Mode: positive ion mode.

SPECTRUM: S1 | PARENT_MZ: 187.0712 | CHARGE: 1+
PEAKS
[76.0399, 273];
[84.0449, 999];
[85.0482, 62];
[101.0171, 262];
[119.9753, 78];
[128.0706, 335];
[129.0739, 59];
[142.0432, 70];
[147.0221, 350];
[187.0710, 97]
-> C7H11N2O4+; most likely C7H10N2O4 as [M+H]+. No structure assigned. Class: Carboxylic acids and derivatives. Eluted at 20 s.
Fragment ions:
76.0399 C2H6NO2+
84.0449 C4H6NO+
128.0706 C6H10NO2+
187.0710 C7H11N2O4+ precursor
Candidates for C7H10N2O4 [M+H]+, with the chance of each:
0.10 Pyroglutamylglycine, O=C(O)CNC(=O)C1CCC(O)=N1
0.90 none of these

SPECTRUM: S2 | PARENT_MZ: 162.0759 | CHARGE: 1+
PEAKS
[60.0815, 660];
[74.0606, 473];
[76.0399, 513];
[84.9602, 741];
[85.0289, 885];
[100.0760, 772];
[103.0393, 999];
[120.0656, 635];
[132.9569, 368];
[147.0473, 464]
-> Composition C6H12NO4+; not identified further. Eluted at 21 s.
Fragment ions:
60.0815 C3H10N+
74.0606 C3H8NO+
76.0399 C2H6NO2+
85.0289 C4H5O2+
100.0760 C5H10NO+
103.0393 C4H7O3+
120.0656 C4H10NO3+
Candidates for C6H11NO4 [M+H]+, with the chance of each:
0.15 N-acetyl-threonine, CC(=O)NC(C(=O)O)C(C)O
0.85 none of these

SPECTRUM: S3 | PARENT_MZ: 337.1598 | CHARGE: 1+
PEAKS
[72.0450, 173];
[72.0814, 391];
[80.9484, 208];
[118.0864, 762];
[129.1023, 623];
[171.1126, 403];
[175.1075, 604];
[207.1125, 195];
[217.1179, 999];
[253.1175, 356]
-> C13H25N2O8+; most likely C13H24N2O8 as [M+H]+. No structure assigned. Eluted at 25 s.
Fragment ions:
72.0450 C3H6NO+
72.0814 C4H10N+
118.0864 C5H12NO2+
129.1023 C6H13N2O+
171.1126 C8H15N2O2+
175.1075 C7H15N2O3+
207.1125 C11H15N2O2+
217.1179 C9H17N2O4+
253.1175 C12H17N2O4+
Candidates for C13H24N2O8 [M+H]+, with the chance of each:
0.08 CC(C)C(NC(=O)CNC1OC(CO)C(O)C(O)C1O)C(=O)O (in silico)
0.03 CC(C)C(NC(=O)CNC(C=O)C(O)C(O)C(O)CO)C(=O)O (in silico)
0.03 CC(C)C(NC(=O)CNC1C(O)OC(CO)C(O)C1O)C(=O)O (in silico)
0.86 none of these

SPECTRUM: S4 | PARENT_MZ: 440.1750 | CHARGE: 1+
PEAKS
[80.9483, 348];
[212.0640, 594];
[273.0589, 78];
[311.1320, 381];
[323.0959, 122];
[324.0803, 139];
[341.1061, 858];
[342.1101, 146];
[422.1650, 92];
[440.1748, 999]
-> C16H27N5NaO8+; most likely C16H27N5O8 as [M+Na]+. No structure assigned. Eluted at 26 s.
Fragment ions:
212.0640 C6H11N3NaO4+
273.0589 C9H14NaO8+
311.1320 C11H20N4NaO5+
323.0959 C11H16N4NaO6+
324.0803 C11H15N3NaO7+
341.1061 C11H18N4NaO7+
422.1650 C16H25N5NaO7+
440.1748 C16H27N5NaO8+ precursor
Candidates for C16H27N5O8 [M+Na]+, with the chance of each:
0.11 CC(C)C(NC(=O)CNC(=O)C(CC(N)=O)NC(=O)CCC(N)C(=O)O)C(=O)O (in silico)
0.89 none of these

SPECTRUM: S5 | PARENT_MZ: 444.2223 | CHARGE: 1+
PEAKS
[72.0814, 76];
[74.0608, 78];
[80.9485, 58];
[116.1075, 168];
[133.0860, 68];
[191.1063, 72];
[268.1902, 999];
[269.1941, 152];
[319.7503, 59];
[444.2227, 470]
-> C21H34NO9+; most likely C21H33NO9 as [M+H]+. No structure assigned. Eluted at 157 s.
Fragment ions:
72.0814 C4H10N+
74.0608 C3H8NO+
116.1075 C6H14NO+
133.0860 C6H13O3+
191.1063 C12H15O2+
268.1902 C15H26NO3+
444.2227 C21H34NO9+ precursor
Candidates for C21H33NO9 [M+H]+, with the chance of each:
0.22 COCCc1ccc(OCC(CNC(C)C)OC2OC(C(=O)O)C(O)C(O)C2O)cc1 (in silico)
0.78 none of these

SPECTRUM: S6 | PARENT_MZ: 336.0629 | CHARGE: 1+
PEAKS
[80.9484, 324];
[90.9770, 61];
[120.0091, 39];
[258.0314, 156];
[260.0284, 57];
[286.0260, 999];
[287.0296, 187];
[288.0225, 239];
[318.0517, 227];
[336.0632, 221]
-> C16H15ClNO5+; most likely C16H14ClNO5 as [M+H]+. No structure assigned. Eluted at 186 s.
Fragment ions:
258.0314 C14H9ClNO2+
286.0260 C15H9ClNO3+
336.0632 C16H15ClNO5+ precursor
Candidates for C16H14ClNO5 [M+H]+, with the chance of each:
0.43 COC(=O)c1c(C)nc(CO)c(C(=O)O)c1-c1ccccc1Cl
0.04 COC(=O)c1c(CO)nc(C)c(C(=O)O)c1-c1ccccc1Cl (in silico)
0.04 COCC(=O)N(c1ccccc1O)c1cc(Cl)ccc1C(=O)O
0.49 none of these

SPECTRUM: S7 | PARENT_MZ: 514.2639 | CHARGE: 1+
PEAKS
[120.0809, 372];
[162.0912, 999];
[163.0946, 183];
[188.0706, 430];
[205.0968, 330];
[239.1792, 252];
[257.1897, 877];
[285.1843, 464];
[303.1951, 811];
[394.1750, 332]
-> Composition C25H40NO10+; not identified further. Eluted at 194 s.
Fragment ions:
162.0912 C10H12NO+
188.0706 C11H10NO2+
239.1792 C18H23+
257.1897 C18H25O+
285.1843 C19H25O2+
303.1951 C19H27O3+

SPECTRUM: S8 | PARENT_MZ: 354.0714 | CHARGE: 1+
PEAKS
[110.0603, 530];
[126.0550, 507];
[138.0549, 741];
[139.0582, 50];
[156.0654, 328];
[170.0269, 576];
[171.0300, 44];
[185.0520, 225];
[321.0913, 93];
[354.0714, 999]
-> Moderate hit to 4'-O-Demethyl pantoprazole sulfide, COc1c(CSc2nc3ccc(OC(F)F)cc3[nH]2)[nH]ccc1=O; C15H13F2N3O3S as [M+H]+. The formula is firmer than the structure. Eluted at 194 s.
Fragment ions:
126.0550 C6H8NO2+
138.0549 C7H8NO2+
170.0269 C7H8NO2S+
321.0913 C15H13F2N3O3+•
354.0714 C15H14F2N3O3S+ precursor

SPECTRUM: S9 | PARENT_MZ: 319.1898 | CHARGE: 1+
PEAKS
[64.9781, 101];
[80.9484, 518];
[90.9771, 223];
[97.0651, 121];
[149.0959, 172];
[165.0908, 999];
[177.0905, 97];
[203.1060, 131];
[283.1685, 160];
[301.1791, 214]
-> Composition C19H27O4+; not identified further. Eluted at 258 s.
Fragment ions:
97.0651 C6H9O+
149.0959 C10H13O+
165.0908 C10H13O2+
177.0905 C11H13O2+
203.1060 C13H15O2+
283.1685 C19H23O2+
301.1791 C19H25O3+

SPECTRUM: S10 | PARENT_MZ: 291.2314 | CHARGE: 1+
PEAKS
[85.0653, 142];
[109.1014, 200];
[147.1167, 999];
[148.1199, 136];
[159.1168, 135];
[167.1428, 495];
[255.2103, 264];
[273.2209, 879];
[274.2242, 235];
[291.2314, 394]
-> Composition C19H31O2+; not identified further. Eluted at 350 s.
Fragment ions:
85.0653 C5H9O+
109.1014 C8H13+
147.1167 C11H15+
159.1168 C12H15+
167.1428 C11H19O+
255.2103 C19H27+
273.2209 C19H29O+
291.2314 C19H31O2+ precursor

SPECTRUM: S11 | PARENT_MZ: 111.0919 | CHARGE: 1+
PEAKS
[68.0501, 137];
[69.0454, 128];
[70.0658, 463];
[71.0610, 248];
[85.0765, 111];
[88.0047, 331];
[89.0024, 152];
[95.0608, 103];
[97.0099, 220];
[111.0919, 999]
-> Composition C6H11N2+; not identified further. Eluted at 437 s.
Fragment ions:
68.0501 C4H6N+
69.0454 C3H5N2+
70.0658 C4H8N+
71.0610 C3H7N2+
85.0765 C4H9N2+
95.0608 C5H7N2+
111.0919 C6H11N2+ precursor

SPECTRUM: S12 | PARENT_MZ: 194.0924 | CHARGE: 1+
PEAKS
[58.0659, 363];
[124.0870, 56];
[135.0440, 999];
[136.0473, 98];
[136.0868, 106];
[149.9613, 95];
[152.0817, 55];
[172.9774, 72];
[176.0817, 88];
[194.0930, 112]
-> Composition C9H12N3O2+; not identified further. Eluted at 497 s.
Fragment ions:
58.0659 C3H8N+
124.0870 C6H10N3+
135.0440 C8H7O2+
136.0868 C7H10N3+
152.0817 C7H10N3O+
176.0817 C9H10N3O+
194.0930 C9H12N3O2+ precursor

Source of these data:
Sample origin: Homo sapiens
Instrument: Q Exactive
Study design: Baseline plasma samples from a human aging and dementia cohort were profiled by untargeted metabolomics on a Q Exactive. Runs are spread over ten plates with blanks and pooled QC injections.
Material: blood plasma
Data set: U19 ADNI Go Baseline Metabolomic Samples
